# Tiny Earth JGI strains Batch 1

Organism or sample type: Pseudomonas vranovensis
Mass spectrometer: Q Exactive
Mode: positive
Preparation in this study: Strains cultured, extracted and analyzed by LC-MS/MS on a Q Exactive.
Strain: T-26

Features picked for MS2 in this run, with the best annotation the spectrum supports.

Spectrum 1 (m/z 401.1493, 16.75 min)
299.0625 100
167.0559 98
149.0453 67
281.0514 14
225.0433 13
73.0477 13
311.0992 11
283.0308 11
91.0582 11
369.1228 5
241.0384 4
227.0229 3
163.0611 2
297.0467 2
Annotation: Not annotated.

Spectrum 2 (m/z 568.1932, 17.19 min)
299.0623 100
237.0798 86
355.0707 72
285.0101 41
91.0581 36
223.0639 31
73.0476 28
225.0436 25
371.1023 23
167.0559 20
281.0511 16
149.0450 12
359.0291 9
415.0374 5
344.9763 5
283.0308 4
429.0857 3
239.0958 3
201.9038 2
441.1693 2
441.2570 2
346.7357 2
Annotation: No confident match or formula.

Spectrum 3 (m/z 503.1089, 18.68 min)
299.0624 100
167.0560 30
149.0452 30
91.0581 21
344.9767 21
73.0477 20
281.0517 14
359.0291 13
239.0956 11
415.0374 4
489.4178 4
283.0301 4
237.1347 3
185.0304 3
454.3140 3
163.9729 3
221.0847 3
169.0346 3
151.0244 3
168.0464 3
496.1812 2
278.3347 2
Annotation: No annotation.

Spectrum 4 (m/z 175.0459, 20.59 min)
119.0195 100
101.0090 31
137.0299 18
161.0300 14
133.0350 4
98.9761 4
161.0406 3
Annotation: No annotation.
